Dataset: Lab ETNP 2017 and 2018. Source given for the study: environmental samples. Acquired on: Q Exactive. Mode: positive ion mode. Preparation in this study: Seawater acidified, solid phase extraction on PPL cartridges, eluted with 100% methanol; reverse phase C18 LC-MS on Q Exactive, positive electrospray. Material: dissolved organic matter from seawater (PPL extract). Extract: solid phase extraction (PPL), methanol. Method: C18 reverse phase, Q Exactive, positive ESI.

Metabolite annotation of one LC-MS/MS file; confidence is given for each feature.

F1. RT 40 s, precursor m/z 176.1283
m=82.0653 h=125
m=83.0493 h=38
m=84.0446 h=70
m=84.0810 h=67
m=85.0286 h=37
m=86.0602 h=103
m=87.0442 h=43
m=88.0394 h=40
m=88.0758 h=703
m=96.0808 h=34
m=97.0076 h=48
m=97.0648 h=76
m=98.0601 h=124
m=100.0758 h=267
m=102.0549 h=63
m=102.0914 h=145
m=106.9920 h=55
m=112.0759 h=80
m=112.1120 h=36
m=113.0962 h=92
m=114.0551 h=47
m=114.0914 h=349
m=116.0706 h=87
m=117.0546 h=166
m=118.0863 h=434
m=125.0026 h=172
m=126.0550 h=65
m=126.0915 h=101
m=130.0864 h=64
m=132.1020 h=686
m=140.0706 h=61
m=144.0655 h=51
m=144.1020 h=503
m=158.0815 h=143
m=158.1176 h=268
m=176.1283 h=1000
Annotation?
Ion C8H18NO3+, likely [M+H]+ of C8H17NO3; structure open. Confidence 0.85.
Annotated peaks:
  m/z 82.0653 C5H8N+ (loss of C3H10O3)
  m/z 83.0493 C5H7O+ (loss of C3H11NO2)
  m/z 84.0446 C4H6NO+ (loss of C4H12O2)
  m/z 84.0810 C5H10N+ (loss of C3H8O3)
  m/z 85.0286 C4H5O2+ (loss of C4H13NO)
  m/z 86.0602 C4H8NO+ (loss of C4H10O2)
  m/z 87.0442 C4H7O2+ (loss of C4H11NO)
  m/z 88.0394 C3H6NO2+ (loss of C5H12O)
  m/z 88.0758 C4H10NO+ (loss of C4H8O2)
  m/z 96.0808 C6H10N+ (loss of C2H8O3)
  m/z 97.0648 C6H9O+ (loss of C2H9NO2)
  m/z 98.0601 C5H8NO+ (loss of C3H10O2)
  m/z 100.0758 C5H10NO+ (loss of C3H8O2)
  m/z 102.0549 C4H8NO2+ (loss of C4H10O)
  m/z 102.0914 C5H12NO+ (loss of C3H6O2)
  m/z 112.0759 C6H10NO+ (loss of C2H8O2)
  m/z 112.1120 C7H14N+ (loss of CH2O2 + H2O)
  m/z 113.0962 C7H13O+ (loss of CH5NO2)
  m/z 114.0551 C5H8NO2+ (loss of C3H10O)
  m/z 114.0914 C6H12NO+ (loss of C2H6O2)
  m/z 116.0706 C5H10NO2+ (loss of C3H8O)
  m/z 117.0546 C5H9O3+ (loss of C3H9N)
  m/z 118.0863 C5H12NO2+ (loss of C3H6O)
  m/z 126.0915 C7H12NO+ (loss of CH6O2)
  m/z 130.0864 C6H12NO2+ (loss of C2H6O)
  m/z 132.1020 C6H14NO2+ (loss of C2H4O)
  m/z 144.1020 C7H14NO2+ (loss of CH4O)
  m/z 158.1176 C8H16NO2+ (loss of H2O)
  m/z 176.1283 C8H18NO3+ precursor

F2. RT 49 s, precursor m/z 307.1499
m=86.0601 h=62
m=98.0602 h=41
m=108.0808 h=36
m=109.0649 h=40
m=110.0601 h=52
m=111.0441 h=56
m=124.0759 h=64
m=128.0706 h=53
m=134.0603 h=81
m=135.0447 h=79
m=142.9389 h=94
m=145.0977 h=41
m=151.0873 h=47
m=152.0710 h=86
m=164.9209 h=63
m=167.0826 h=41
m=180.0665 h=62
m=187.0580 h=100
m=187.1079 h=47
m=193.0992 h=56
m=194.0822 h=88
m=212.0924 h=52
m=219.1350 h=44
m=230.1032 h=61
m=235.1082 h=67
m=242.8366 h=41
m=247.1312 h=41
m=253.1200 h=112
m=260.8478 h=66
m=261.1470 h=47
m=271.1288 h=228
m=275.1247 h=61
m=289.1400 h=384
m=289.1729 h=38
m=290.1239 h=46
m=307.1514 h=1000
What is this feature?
Ion C12H23N2O7+, likely [M+H]+ of C12H22N2O7; structure open. Confidence 0.90.
Annotated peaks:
  m/z 86.0601 C4H8NO+
  m/z 98.0602 C5H8NO+
  m/z 108.0808 C7H10N+ (loss of C5H13NO7)
  m/z 109.0649 C7H9O+ (loss of C5H14N2O6)
  m/z 110.0601 C6H8NO+ (loss of C6H15NO6)
  m/z 111.0441 C6H7O2+ (loss of C6H16N2O5)
  m/z 124.0759 C7H10NO+ (loss of C5H13NO6)
  m/z 128.0706 C6H10NO2+ (loss of C6H13NO5)
  m/z 134.0603 C8H8NO+ (loss of C4H15NO6)
  m/z 135.0447 C8H7O2+ (loss of C4H16N2O5)
  m/z 145.0977 C6H13N2O2+ (loss of C6H10O5)
  m/z 151.0873 C8H11N2O+ (loss of C4H12O6)
  m/z 152.0710 C8H10NO2+ (loss of C4H13NO5)
  m/z 167.0826 C8H11N2O2+ (loss of C4H12O5)
  m/z 180.0665 C9H10NO3+ (loss of C3H13NO4)
  m/z 187.1079 C8H15N2O3+ (loss of C4H8O4)
  m/z 194.0822 C10H12NO3+ (loss of C2H11NO4)
  m/z 212.0924 C10H14NO4+ (loss of C2H9NO3)
  m/z 219.1350 C9H19N2O4+ (loss of C3H4O3)
  m/z 230.1032 C10H16NO5+ (loss of C2H7NO2)
  m/z 235.1082 C12H15N2O3+ (loss of H8O4)
  m/z 271.1288 C12H19N2O5+ (loss of 2 H2O)
  m/z 275.1247 C11H19N2O6+ (loss of CH4O)
  m/z 289.1400 C12H21N2O6+ (loss of H2O)
  m/z 290.1239 C12H20NO7+ (loss of NH3)
  m/z 307.1514 C12H23N2O7+ precursor

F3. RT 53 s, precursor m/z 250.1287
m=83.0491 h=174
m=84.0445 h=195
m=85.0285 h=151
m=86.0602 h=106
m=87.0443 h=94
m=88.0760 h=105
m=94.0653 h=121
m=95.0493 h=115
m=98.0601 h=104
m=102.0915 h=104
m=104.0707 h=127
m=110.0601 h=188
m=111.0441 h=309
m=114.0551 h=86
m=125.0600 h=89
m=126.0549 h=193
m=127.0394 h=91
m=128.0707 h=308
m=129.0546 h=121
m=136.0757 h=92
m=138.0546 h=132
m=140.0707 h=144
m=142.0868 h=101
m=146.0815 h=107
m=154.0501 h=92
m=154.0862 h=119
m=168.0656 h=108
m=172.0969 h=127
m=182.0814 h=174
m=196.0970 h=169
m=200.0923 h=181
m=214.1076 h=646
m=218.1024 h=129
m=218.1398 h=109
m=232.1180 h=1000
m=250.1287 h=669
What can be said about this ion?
Composition C10H20NO6+; not identified further. Confidence 1.00.
Annotated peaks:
  m/z 83.0491 C5H7O+ (loss of C5H13NO5)
  m/z 84.0445 C4H6NO+ (loss of C6H14O5)
  m/z 85.0285 C4H5O2+ (loss of C6H15NO4)
  m/z 86.0602 C4H8NO+ (loss of C6H12O5)
  m/z 87.0443 C4H7O2+ (loss of C6H13NO4)
  m/z 88.0760 C4H10NO+ (loss of C6H10O5)
  m/z 94.0653 C6H8N+ (loss of C4H12O6)
  m/z 95.0493 C6H7O+ (loss of C4H13NO5)
  m/z 98.0601 C5H8NO+ (loss of C5H12O5)
  m/z 102.0915 C5H12NO+ (loss of C5H8O5)
  m/z 104.0707 C4H10NO2+ (loss of C6H10O4)
  m/z 110.0601 C6H8NO+ (loss of C4H12O5)
  m/z 111.0441 C6H7O2+ (loss of C4H13NO4)
  m/z 114.0551 C5H8NO2+ (loss of C5H12O4)
  m/z 125.0600 C7H9O2+ (loss of C3H11NO4)
  m/z 126.0549 C6H8NO2+ (loss of C4H12O4)
  m/z 127.0394 C6H7O3+ (loss of C4H13NO3)
  m/z 128.0707 C6H10NO2+ (loss of C4H10O4)
  m/z 129.0546 C6H9O3+ (loss of C4H11NO3)
  m/z 136.0757 C8H10NO+ (loss of C2H10O5)
  m/z 138.0546 C7H8NO2+ (loss of C3H12O4)
  m/z 140.0707 C7H10NO2+ (loss of C3H10O4)
  m/z 142.0868 C7H12NO2+ (loss of C3H8O4)
  m/z 146.0815 C6H12NO3+ (loss of C4H8O3)
  m/z 154.0501 C7H8NO3+ (loss of C3H12O3)
  m/z 154.0862 C8H12NO2+ (loss of C2H8O4)
  m/z 168.0656 C8H10NO3+ (loss of C2H10O3)
  m/z 172.0969 C8H14NO3+ (loss of C2H6O3)
  m/z 182.0814 C9H12NO3+ (loss of CH8O3)
  m/z 196.0970 C10H14NO3+ (loss of 3 H2O)
  m/z 200.0923 C9H14NO4+ (loss of CH6O2)
  m/z 214.1076 C10H16NO4+ (loss of 2 H2O)
  m/z 218.1024 C9H16NO5+ (loss of CH4O)
  m/z 232.1180 C10H18NO5+ (loss of H2O)
  m/z 250.1287 C10H20NO6+ precursor

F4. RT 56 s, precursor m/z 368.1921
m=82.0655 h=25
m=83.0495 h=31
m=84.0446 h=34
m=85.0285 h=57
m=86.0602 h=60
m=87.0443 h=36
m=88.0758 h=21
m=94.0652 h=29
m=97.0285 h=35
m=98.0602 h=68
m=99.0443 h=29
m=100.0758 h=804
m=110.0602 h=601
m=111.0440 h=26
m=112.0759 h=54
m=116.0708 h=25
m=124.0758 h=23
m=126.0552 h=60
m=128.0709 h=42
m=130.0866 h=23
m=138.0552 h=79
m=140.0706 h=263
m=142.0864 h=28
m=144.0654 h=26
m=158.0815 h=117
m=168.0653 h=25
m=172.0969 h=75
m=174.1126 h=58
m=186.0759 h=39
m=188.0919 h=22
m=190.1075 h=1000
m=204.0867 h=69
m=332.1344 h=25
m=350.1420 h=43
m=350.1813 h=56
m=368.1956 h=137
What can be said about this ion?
Precursor ion composition C15H30NO9+; no structure assigned.
Annotated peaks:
  m/z 85.0285 C4H5O2+
  m/z 86.0602 C4H8NO+
  m/z 98.0602 C5H8NO+
  m/z 100.0758 C5H10NO+
  m/z 110.0602 C6H8NO+
  m/z 112.0759 C6H10NO+
  m/z 126.0552 C6H8NO2+
  m/z 128.0709 C6H10NO2+
  m/z 138.0552 C7H8NO2+
  m/z 140.0706 C7H10NO2+
  m/z 158.0815 C7H12NO3+
  m/z 172.0969 C8H14NO3+ (loss of C7H16O6)
  m/z 174.1126 C8H16NO3+ (loss of C7H14O6)
  m/z 190.1075 C8H16NO4+ (loss of C7H14O5)
  m/z 204.0867 C8H14NO5+ (loss of C7H16O4)
  m/z 350.1813 C15H28NO8+ (loss of H2O)
  m/z 368.1956 C15H30NO9+ precursor

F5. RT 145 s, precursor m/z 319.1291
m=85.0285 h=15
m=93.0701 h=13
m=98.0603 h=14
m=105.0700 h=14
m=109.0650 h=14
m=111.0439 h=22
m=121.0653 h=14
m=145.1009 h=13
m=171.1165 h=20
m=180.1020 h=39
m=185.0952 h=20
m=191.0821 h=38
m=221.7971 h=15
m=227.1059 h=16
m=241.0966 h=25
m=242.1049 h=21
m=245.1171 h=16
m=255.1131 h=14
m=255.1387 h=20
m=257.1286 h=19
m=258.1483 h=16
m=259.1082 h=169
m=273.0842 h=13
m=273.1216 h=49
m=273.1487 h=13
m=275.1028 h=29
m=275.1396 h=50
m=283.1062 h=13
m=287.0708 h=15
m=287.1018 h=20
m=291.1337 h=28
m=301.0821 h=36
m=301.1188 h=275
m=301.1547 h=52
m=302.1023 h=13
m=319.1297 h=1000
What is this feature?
Composition C16H19N2O5+; not identified further. Confidence 1.00.
Annotated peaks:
  m/z 85.0285 C4H5O2+
  m/z 93.0701 C7H9+
  m/z 98.0603 C5H8NO+
  m/z 105.0700 C8H9+
  m/z 109.0650 C7H9O+
  m/z 111.0439 C6H7O2+
  m/z 121.0653 C8H9O+ (loss of C8H10N2O4)
  m/z 145.1009 C11H13+ (loss of C5H6N2O5)
  m/z 171.1165 C13H15+ (loss of C3H4N2O5)
  m/z 180.1020 C10H14NO2+ (loss of C6H5NO3)
  m/z 191.0821 C10H11N2O2+ (loss of C6H8O3)
  m/z 241.0966 C14H13N2O2+ (loss of C2H6O3)
  m/z 245.1171 C15H17O3+ (loss of CH2N2O2)
  m/z 255.1131 C15H15N2O2+ (loss of CH2O2 + H2O)
  m/z 257.1286 C15H17N2O2+ (loss of CH2O3)
  m/z 259.1082 C14H15N2O3+ (loss of C2H4O2)
  m/z 275.1028 C14H15N2O4+ (loss of C2H4O)
  m/z 275.1396 C15H19N2O3+ (loss of CO2)
  m/z 291.1337 C15H19N2O4+ (loss of CO)
  m/z 301.1188 C16H17N2O4+ (loss of H2O)
  m/z 302.1023 C16H16NO5+ (loss of NH3)
  m/z 319.1297 C16H19N2O5+ precursor

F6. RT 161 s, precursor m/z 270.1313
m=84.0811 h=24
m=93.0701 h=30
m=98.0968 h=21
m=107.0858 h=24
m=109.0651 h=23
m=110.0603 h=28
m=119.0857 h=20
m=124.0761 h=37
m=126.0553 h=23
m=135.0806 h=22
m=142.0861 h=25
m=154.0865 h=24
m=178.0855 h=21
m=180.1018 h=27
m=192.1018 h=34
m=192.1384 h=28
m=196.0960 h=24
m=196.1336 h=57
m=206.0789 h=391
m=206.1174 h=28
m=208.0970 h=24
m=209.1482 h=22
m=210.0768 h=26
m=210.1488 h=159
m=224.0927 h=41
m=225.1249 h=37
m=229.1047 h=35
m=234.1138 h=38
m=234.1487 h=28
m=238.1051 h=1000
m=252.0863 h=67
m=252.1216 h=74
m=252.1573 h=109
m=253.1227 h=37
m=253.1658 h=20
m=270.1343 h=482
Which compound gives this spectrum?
Composition C11H21NNaO5+; not identified further. Another ion of the same compound would help confirm this. Confidence 0.94.
Annotated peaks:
  m/z 196.1336 C11H18NO2+ (loss of H3NaO3)
  m/z 238.1051 C10H17NNaO4+ (loss of CH4O)
  m/z 252.1216 C11H19NNaO4+ (loss of H2O)
  m/z 270.1343 C11H21NNaO5+ precursor

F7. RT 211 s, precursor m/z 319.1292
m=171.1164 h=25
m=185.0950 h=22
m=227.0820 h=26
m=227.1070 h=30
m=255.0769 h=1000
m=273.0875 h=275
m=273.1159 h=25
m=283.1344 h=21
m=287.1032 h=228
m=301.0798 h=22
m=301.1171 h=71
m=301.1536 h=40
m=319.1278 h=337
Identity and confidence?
Ion formula probably C16H19N2O5+. Confidence 0.72.
Annotated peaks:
  m/z 255.0769 C14H11N2O3+ (loss of C2H8O2)
  m/z 273.0875 C14H13N2O4+ (loss of C2H6O)
  m/z 287.1032 C15H15N2O4+ (loss of CH4O)
  m/z 319.1278 C16H19N2O5+ precursor

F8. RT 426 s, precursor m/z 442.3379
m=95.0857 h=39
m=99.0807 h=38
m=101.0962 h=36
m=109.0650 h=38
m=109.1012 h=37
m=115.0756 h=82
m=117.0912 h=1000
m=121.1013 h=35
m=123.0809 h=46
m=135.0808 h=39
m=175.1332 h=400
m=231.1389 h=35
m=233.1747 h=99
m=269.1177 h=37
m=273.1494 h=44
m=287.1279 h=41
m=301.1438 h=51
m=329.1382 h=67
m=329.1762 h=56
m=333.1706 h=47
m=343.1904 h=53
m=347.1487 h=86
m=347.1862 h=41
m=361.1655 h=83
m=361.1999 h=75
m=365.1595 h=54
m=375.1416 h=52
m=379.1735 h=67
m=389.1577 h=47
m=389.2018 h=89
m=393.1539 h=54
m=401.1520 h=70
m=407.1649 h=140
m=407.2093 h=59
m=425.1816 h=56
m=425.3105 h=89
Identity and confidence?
Composition C21H48NO8+; not identified further. Another ion of the same compound would help confirm this. Confidence 0.95.
Annotated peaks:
  m/z 115.0756 C6H11O2+
  m/z 117.0912 C6H13O2+
  m/z 123.0809 C8H11O+
  m/z 175.1332 C9H19O3+
  m/z 233.1747 C12H25O4+
  m/z 425.3105 C21H45O8+ (loss of NH3)

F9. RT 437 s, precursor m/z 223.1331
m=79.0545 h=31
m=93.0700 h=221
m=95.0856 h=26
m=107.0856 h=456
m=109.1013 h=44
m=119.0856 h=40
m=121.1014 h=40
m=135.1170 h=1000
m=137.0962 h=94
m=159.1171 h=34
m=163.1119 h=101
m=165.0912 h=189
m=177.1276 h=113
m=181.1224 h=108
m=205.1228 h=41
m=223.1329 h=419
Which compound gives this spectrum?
Level 3: related to the [M+H-H2O]+ ion of Methyl dihydrojasmonate, cis-(+)-, CCCCCC1C(=O)CCC1CC(=O)OC, with +O -H2 (+13.9793 Da). Ion formula C13H19O3+. The formula is firmer than the structure.
Annotated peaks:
  m/z 79.0545 C6H7+ (loss of C7H12O3)
  m/z 93.0700 C7H9+ (loss of C6H10O3)
  m/z 95.0856 C7H11+ (loss of C6H8O3)
  m/z 107.0856 C8H11+ (loss of C5H8O3)
  m/z 119.0856 C9H11+ (loss of C4H8O3)
  m/z 121.1014 C9H13+ (loss of C4H6O3)
  m/z 135.1170 C10H15+ (loss of C3H4O3)
  m/z 159.1171 C12H15+ (loss of CH2O2 + H2O)
  m/z 163.1119 C11H15O+ (loss of C2H4O2)
  m/z 177.1276 C12H17O+ (loss of CH2O2)
  m/z 181.1224 C11H17O2+ (loss of C2H2O)
  m/z 223.1329 C13H19O3+ precursor

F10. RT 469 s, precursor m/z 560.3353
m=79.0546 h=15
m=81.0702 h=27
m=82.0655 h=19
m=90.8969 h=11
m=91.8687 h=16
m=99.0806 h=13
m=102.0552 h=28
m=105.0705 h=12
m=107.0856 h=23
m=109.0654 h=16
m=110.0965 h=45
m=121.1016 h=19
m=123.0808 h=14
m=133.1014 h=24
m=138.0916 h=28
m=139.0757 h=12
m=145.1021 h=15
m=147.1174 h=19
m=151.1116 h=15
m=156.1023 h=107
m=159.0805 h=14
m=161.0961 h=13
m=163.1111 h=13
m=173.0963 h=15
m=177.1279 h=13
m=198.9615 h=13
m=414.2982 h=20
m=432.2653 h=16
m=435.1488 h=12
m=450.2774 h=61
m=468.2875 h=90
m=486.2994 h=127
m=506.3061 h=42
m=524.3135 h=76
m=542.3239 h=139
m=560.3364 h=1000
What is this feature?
Formula only (level 4): C28H50NO8P, [M+H]+.
Annotated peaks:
  m/z 79.0546 C6H7+
  m/z 81.0702 C6H9+
  m/z 82.0655 C5H8N+
  m/z 99.0806 C6H11O+
  m/z 102.0552 C4H8NO2+
  m/z 105.0705 C8H9+
  m/z 107.0856 C8H11+
  m/z 109.0654 C7H9O+
  m/z 110.0965 C7H12N+
  m/z 121.1016 C9H13+
  m/z 123.0808 C8H11O+
  m/z 133.1014 C10H13+
  m/z 138.0916 C8H12NO+
  m/z 139.0757 C8H11O2+
  m/z 145.1021 C11H13+
  m/z 147.1174 C11H15+
  m/z 151.1116 C10H15O+
  m/z 156.1023 C8H14NO2+
  m/z 159.0805 C11H11O+
  m/z 161.0961 C11H13O+
  m/z 163.1111 C11H15O+
  m/z 173.0963 C12H13O+
  m/z 177.1279 C12H17O+
  m/z 414.2982 C19H45NO6P+ (loss of C9H6O2)
  m/z 450.2774 C25H41NO4P+ (loss of C3H10O4)
  m/z 468.2875 C25H43NO5P+ (loss of C3H8O3)
  m/z 486.2994 C25H45NO6P+ (loss of C3H6O2)
  m/z 524.3135 C28H47NO6P+ (loss of 2 H2O)
  m/z 542.3239 C28H49NO7P+ (loss of H2O)
  m/z 560.3364 C28H51NO8P+ precursor

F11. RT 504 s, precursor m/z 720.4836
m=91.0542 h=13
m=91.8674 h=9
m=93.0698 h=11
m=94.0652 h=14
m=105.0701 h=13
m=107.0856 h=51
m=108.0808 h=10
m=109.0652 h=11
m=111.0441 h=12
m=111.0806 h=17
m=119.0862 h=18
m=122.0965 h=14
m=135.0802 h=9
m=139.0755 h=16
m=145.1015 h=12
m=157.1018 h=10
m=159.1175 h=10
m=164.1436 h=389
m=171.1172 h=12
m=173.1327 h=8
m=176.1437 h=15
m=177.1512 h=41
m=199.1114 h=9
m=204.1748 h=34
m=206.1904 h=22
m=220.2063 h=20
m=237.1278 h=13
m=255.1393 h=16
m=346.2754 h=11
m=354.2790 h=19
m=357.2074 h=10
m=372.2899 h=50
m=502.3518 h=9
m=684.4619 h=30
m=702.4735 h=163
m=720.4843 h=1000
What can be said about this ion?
Ion C44H66NO7+, likely [M+H]+ of C44H65NO7; structure open. Confidence 0.95.
Annotated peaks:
  m/z 107.0856 C8H11+
  m/z 111.0806 C7H11O+
  m/z 119.0862 C9H11+
  m/z 164.1436 C11H18N+
  m/z 177.1512 C12H19N+•
  m/z 204.1748 C14H22N+
  m/z 206.1904 C14H24N+
  m/z 220.2063 C15H26N+
  m/z 354.2790 C24H36NO+
  m/z 372.2899 C24H38NO2+
  m/z 684.4619 C44H62NO5+ (loss of 2 H2O)
  m/z 702.4735 C44H64NO6+ (loss of H2O)
  m/z 720.4843 C44H66NO7+ precursor
Candidates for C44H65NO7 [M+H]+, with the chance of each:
  C=C1CCCC2=NCC(C)C(C)CC23CCC(C2(C)C=C(C)C(=O)O2)=C(C)C3C=C(C)C(O)CC2OC3(CCC4(OC(CCC4(C)O)C1)O3)CC2C, p=0.48
  something else, p=0.52

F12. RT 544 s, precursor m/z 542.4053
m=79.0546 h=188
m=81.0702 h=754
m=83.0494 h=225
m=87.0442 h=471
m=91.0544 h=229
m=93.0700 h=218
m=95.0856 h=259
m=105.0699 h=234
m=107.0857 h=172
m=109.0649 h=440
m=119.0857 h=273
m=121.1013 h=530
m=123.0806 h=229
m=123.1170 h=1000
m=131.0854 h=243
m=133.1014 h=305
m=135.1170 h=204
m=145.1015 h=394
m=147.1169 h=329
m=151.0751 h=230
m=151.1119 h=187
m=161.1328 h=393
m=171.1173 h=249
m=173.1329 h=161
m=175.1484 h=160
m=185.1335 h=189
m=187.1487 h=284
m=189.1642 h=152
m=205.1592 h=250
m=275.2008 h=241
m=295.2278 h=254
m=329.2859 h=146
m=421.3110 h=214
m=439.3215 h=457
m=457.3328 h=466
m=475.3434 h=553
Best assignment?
Ion C30H56NO7+, likely [M+NH4]+ of C30H52O7; structure open. Confidence 0.97.
Annotated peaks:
  m/z 79.0546 C6H7+
  m/z 81.0702 C6H9+
  m/z 83.0494 C5H7O+
  m/z 87.0442 C4H7O2+
  m/z 91.0544 C7H7+
  m/z 93.0700 C7H9+
  m/z 95.0856 C7H11+
  m/z 105.0699 C8H9+
  m/z 107.0857 C8H11+
  m/z 109.0649 C7H9O+
  m/z 119.0857 C9H11+
  m/z 121.1013 C9H13+
  m/z 123.0806 C8H11O+
  m/z 123.1170 C9H15+
  m/z 131.0854 C10H11+
  m/z 133.1014 C10H13+
  m/z 135.1170 C10H15+
  m/z 145.1015 C11H13+
  m/z 147.1169 C11H15+
  m/z 151.0751 C9H11O2+
  m/z 151.1119 C10H15O+
  m/z 161.1328 C12H17+
  m/z 171.1173 C13H15+
  m/z 173.1329 C13H17+
  m/z 175.1484 C13H19+
  m/z 185.1335 C14H17+
  m/z 187.1487 C14H19+
  m/z 189.1642 C14H21+
  m/z 205.1592 C14H21O+
  m/z 275.2008 C18H27O2+
  m/z 295.2278 C18H31O3+
  m/z 439.3215 C29H43O3+ (loss of CH13NO4)
  m/z 457.3328 C29H45O4+ (loss of CH11NO3)
  m/z 475.3434 C29H47O5+ (loss of CH9NO2)
Candidates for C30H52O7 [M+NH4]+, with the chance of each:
  Cubensic acid, CCC(C)CC(C=C(C)C(O)C(C)C=CC(O)C(C)C=CC(O)C(C)C=C(C)C(O)C(C)C(=O)O)CO, p=0.13
  something else, p=0.87

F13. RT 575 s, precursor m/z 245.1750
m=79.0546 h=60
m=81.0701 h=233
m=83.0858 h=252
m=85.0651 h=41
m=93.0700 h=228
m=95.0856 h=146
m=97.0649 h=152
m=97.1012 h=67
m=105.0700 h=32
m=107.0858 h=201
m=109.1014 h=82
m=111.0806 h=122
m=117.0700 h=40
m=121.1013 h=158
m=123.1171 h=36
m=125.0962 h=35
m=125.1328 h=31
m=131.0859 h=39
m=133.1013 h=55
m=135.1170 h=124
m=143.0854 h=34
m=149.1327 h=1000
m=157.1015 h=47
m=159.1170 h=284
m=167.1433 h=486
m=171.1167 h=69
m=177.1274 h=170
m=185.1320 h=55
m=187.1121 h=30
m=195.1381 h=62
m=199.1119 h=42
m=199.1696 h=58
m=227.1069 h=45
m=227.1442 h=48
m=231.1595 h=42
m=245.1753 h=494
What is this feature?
Level 3: related to the [M+H]+ ion of Dodecanedioic acid, O=C(O)CCCCCCCCCCC(=O)O, with +CH2 (+14.0157 Da). Formula C13H24O4, [M+H]+. Reads as one more CH2 (methylated form or homolog). The link is tentative.
Annotated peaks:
  m/z 79.0546 C6H7+ (loss of C7H18O4)
  m/z 81.0701 C6H9+ (loss of C7H16O4)
  m/z 83.0858 C6H11+ (loss of C7H14O4)
  m/z 85.0651 C5H9O+ (loss of C8H16O3)
  m/z 93.0700 C7H9+ (loss of C6H16O4)
  m/z 95.0856 C7H11+ (loss of C6H14O4)
  m/z 97.0649 C6H9O+ (loss of C7H16O3)
  m/z 97.1012 C7H13+ (loss of C6H12O4)
  m/z 105.0700 C8H9+ (loss of C5H16O4)
  m/z 107.0858 C8H11+ (loss of C5H14O4)
  m/z 109.1014 C8H13+ (loss of C5H12O4)
  m/z 111.0806 C7H11O+ (loss of C6H14O3)
  m/z 117.0700 C9H9+ (loss of C4H16O4)
  m/z 121.1013 C9H13+ (loss of C4H12O4)
  m/z 123.1171 C9H15+ (loss of C4H10O4)
  m/z 125.0962 C8H13O+ (loss of C5H12O3)
  m/z 125.1328 C9H17+ (loss of C4H8O4)
  m/z 131.0859 C10H11+ (loss of C3H14O4)
  m/z 133.1013 C10H13+ (loss of C3H12O4)
  m/z 135.1170 C10H15+ (loss of C3H10O4)
  m/z 149.1327 C11H17+ (loss of C2H8O4)
  m/z 159.1170 C12H15+ (loss of CH10O4)
  m/z 167.1433 C11H19O+ (loss of C2H6O3)
  m/z 177.1274 C12H17O+ (loss of CH8O3)
  m/z 195.1381 C12H19O2+ (loss of CH6O2)
  m/z 199.1696 C12H23O2+ (loss of CH2O2)
  m/z 231.1595 C12H23O4+ (loss of CH2)
  m/z 245.1753 C13H25O4+ precursor

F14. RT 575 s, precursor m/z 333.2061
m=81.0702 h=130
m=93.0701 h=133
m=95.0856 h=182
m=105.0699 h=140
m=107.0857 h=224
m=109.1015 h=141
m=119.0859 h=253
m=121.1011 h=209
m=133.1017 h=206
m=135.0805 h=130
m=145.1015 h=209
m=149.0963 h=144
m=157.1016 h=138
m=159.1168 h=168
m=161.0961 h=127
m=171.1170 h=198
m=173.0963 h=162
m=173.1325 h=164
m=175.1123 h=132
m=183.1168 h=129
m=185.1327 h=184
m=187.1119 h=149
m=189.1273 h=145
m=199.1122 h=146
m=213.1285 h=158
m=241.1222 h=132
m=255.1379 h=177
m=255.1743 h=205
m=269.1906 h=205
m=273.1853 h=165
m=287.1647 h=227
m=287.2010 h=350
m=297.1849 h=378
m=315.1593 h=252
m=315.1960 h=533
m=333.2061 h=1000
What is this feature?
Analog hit: 3,8,12,16-tetramethyl-7,18-dioxatricyclo[13.3.0.06,8]octadeca-2,11,15-trien-17-one | CC1=CCCC2(C)OC2CCC(C)=CC2OC(=O)C(C)=C2CC1 | [M+H]+ | delta +15.9949 | +O. That gives C20H28O4 ([M+H]+). Treat the relationship as a lead only.
Annotated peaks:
  m/z 81.0702 C6H9+
  m/z 93.0701 C7H9+
  m/z 95.0856 C7H11+
  m/z 105.0699 C8H9+
  m/z 107.0857 C8H11+
  m/z 109.1015 C8H13+
  m/z 119.0859 C9H11+
  m/z 121.1011 C9H13+
  m/z 133.1017 C10H13+
  m/z 135.0805 C9H11O+ (loss of C11H18O3)
  m/z 145.1015 C11H13+ (loss of C9H16O4)
  m/z 149.0963 C10H13O+ (loss of C10H16O3)
  m/z 157.1016 C12H13+ (loss of C8H16O4)
  m/z 159.1168 C12H15+ (loss of C8H14O4)
  m/z 161.0961 C11H13O+ (loss of C9H16O3)
  m/z 171.1170 C13H15+ (loss of C7H14O4)
  m/z 173.0963 C12H13O+ (loss of C8H16O3)
  m/z 173.1325 C13H17+ (loss of C7H12O4)
  m/z 175.1123 C12H15O+ (loss of C8H14O3)
  m/z 183.1168 C14H15+ (loss of C6H14O4)
  m/z 185.1327 C14H17+ (loss of C6H12O4)
  m/z 187.1119 C13H15O+ (loss of C7H14O3)
  m/z 189.1273 C13H17O+ (loss of C7H12O3)
  m/z 199.1122 C14H15O+ (loss of C6H14O3)
  m/z 213.1285 C15H17O+ (loss of C5H12O3)
  m/z 255.1379 C17H19O2+ (loss of C3H10O2)
  m/z 269.1906 C19H25O+ (loss of CH2O2 + H2O)
  m/z 273.1853 C18H25O2+ (loss of C2H4O2)
  m/z 287.2010 C19H27O2+ (loss of CH2O2)
  m/z 297.1849 C20H25O2+ (loss of 2 H2O)
  m/z 315.1960 C20H27O3+ (loss of H2O)
  m/z 333.2061 C20H29O4+ precursor

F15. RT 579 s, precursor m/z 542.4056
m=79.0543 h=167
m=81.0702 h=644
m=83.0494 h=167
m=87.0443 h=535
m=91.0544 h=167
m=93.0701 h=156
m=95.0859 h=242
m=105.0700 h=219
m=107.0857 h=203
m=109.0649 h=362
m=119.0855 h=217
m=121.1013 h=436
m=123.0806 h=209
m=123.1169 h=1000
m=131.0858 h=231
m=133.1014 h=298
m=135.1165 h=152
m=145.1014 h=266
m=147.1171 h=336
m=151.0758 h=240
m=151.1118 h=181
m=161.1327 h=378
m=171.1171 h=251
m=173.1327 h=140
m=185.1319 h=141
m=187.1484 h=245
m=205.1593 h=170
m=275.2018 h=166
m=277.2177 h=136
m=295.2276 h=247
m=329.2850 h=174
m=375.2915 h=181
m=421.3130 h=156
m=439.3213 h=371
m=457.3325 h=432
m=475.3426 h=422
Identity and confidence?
Ion C30H56NO7+, likely [M+NH4]+ of C30H52O7; structure open. Confidence 0.97.
Annotated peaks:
  m/z 79.0543 C6H7+
  m/z 81.0702 C6H9+
  m/z 83.0494 C5H7O+
  m/z 87.0443 C4H7O2+
  m/z 91.0544 C7H7+
  m/z 93.0701 C7H9+
  m/z 95.0859 C7H11+
  m/z 105.0700 C8H9+
  m/z 107.0857 C8H11+
  m/z 109.0649 C7H9O+
  m/z 119.0855 C9H11+
  m/z 121.1013 C9H13+
  m/z 123.0806 C8H11O+
  m/z 123.1169 C9H15+
  m/z 131.0858 C10H11+
  m/z 133.1014 C10H13+
  m/z 135.1165 C10H15+
  m/z 145.1014 C11H13+
  m/z 147.1171 C11H15+
  m/z 151.0758 C9H11O2+
  m/z 151.1118 C10H15O+
  m/z 161.1327 C12H17+
  m/z 171.1171 C13H15+
  m/z 173.1327 C13H17+
  m/z 185.1319 C14H17+
  m/z 187.1484 C14H19+
  m/z 205.1593 C14H21O+
  m/z 275.2018 C18H27O2+
  m/z 295.2276 C18H31O3+
  m/z 439.3213 C29H43O3+ (loss of CH13NO4)
  m/z 457.3325 C29H45O4+ (loss of CH11NO3)
  m/z 475.3426 C29H47O5+ (loss of CH9NO2)
Candidates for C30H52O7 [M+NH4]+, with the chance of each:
  Cubensic acid, CCC(C)CC(C=C(C)C(O)C(C)C=CC(O)C(C)C=CC(O)C(C)C=C(C)C(O)C(C)C(=O)O)CO, p=0.13
  something else, p=0.87

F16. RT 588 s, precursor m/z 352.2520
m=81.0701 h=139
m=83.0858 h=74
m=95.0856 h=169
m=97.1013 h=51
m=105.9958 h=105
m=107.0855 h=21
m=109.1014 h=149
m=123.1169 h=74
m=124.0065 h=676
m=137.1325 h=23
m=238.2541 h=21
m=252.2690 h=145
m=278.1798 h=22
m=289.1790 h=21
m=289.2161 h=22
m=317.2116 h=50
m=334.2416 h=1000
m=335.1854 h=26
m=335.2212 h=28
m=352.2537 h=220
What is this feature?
Ion C17H38NO4S+, likely [M+H]+ of C17H37NO4S; structure open. Confidence 0.98.
Annotated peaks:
  m/z 81.0701 C6H9+
  m/z 83.0858 C6H11+
  m/z 95.0856 C7H11+
  m/z 97.1013 C7H13+
  m/z 105.9958 C2H4NO2S+
  m/z 109.1014 C8H13+
  m/z 123.1169 C9H15+
  m/z 124.0065 C2H6NO3S+
  m/z 252.2690 C17H34N+ (loss of H4O4S)
  m/z 334.2416 C17H36NO3S+ (loss of H2O)
  m/z 352.2537 C17H38NO4S+ precursor
Candidates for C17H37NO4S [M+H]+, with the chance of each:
  Capnine, CC(C)CCCCCCCCCCCC(O)C(N)CS(=O)(=O)O, p=0.30
  CCCCCCCCCCCCCCC(O)C(N)CS(=O)(=O)O (in silico), p=0.08
  something else, p=0.62

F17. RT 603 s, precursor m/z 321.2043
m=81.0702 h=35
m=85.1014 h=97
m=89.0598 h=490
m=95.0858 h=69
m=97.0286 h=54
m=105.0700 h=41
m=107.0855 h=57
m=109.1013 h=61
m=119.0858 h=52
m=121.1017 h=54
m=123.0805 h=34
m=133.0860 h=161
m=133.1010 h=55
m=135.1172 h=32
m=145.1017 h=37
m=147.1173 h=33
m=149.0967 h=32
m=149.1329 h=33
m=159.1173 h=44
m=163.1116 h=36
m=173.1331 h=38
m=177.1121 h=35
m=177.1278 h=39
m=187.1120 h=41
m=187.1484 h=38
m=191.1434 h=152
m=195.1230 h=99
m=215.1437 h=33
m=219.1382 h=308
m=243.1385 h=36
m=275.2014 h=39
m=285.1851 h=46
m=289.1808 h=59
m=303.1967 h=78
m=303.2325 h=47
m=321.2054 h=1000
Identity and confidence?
Composition C17H30NaO4+; not identified further. Another ion of the same compound would help confirm this. Confidence 0.92.
Annotated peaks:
  m/z 81.0702 C6H9+
  m/z 85.1014 C6H13+
  m/z 95.0858 C7H11+
  m/z 97.0286 C5H5O2+
  m/z 105.0700 C8H9+
  m/z 107.0855 C8H11+
  m/z 109.1013 C8H13+
  m/z 119.0858 C9H11+
  m/z 121.1017 C9H13+
  m/z 123.0805 C8H11O+ (loss of C9H19NaO3)
  m/z 133.1010 C10H13+ (loss of C7H17NaO4)
  m/z 135.1172 C10H15+ (loss of C7H15NaO4)
  m/z 145.1017 C11H13+ (loss of C6H17NaO4)
  m/z 147.1173 C11H15+ (loss of C6H15NaO4)
  m/z 149.0967 C10H13O+ (loss of C7H17NaO3)
  m/z 149.1329 C11H17+ (loss of C6H13NaO4)
  m/z 159.1173 C12H15+ (loss of C5H15NaO4)
  m/z 163.1116 C11H15O+ (loss of C6H15NaO3)
  m/z 173.1331 C13H17+ (loss of C4H13NaO4)
  m/z 177.1278 C12H17O+ (loss of C5H13NaO3)
  m/z 187.1484 C14H19+ (loss of C3H11NaO4)
  m/z 191.1434 C13H19O+ (loss of C4H11NaO3)
  m/z 215.1437 C15H19O+ (loss of C2H11NaO3)
  m/z 219.1382 C14H19O2+ (loss of C3H11NaO2)
  m/z 321.2054 C17H30NaO4+ precursor

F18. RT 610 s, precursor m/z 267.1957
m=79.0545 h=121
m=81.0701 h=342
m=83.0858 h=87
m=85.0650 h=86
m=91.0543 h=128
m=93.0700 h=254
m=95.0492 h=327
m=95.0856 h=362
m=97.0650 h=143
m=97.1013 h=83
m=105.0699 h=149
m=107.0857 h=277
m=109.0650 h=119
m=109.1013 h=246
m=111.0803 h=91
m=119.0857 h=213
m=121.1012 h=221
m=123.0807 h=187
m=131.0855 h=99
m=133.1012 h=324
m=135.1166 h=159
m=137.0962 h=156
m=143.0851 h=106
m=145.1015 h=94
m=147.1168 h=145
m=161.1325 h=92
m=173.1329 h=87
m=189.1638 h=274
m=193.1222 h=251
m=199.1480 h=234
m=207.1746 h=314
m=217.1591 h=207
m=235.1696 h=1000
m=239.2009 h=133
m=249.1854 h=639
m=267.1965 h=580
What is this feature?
Level 3: related to the [M+H]+ ion of Methyl jasmonate, CCC=CCC1C(=O)CCC1CC(=O)OC, with +C3H6 (+42.0470 Da). Ion C16H27O3+, neutral C16H26O3. Treat the relationship as a lead only.
Annotated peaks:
  m/z 79.0545 C6H7+ (loss of C10H20O3)
  m/z 81.0701 C6H9+ (loss of C10H18O3)
  m/z 83.0858 C6H11+ (loss of C10H16O3)
  m/z 85.0650 C5H9O+ (loss of C11H18O2)
  m/z 91.0543 C7H7+ (loss of C9H20O3)
  m/z 93.0700 C7H9+ (loss of C9H18O3)
  m/z 95.0492 C6H7O+ (loss of C10H20O2)
  m/z 95.0856 C7H11+ (loss of C9H16O3)
  m/z 97.0650 C6H9O+ (loss of C10H18O2)
  m/z 97.1013 C7H13+ (loss of C9H14O3)
  m/z 105.0699 C8H9+ (loss of C8H18O3)
  m/z 107.0857 C8H11+ (loss of C8H16O3)
  m/z 109.0650 C7H9O+ (loss of C9H18O2)
  m/z 109.1013 C8H13+ (loss of C8H14O3)
  m/z 111.0803 C7H11O+ (loss of C9H16O2)
  m/z 119.0857 C9H11+ (loss of C7H16O3)
  m/z 121.1012 C9H13+ (loss of C7H14O3)
  m/z 123.0807 C8H11O+ (loss of C8H16O2)
  m/z 131.0855 C10H11+ (loss of C6H16O3)
  m/z 133.1012 C10H13+ (loss of C6H14O3)
  m/z 135.1166 C10H15+ (loss of C6H12O3)
  m/z 137.0962 C9H13O+ (loss of C7H14O2)
  m/z 147.1168 C11H15+ (loss of C5H12O3)
  m/z 161.1325 C12H17+ (loss of C4H10O3)
  m/z 173.1329 C13H17+ (loss of C3H10O3)
  m/z 189.1638 C14H21+ (loss of C2H6O3)
  m/z 193.1222 C12H17O2+ (loss of C4H10O)
  m/z 207.1746 C14H23O+ (loss of C2H4O2)
  m/z 217.1591 C15H21O+ (loss of CH6O2)
  m/z 235.1696 C15H23O2+ (loss of CH4O)
  m/z 249.1854 C16H25O2+ (loss of H2O)
  m/z 267.1965 C16H27O3+ precursor
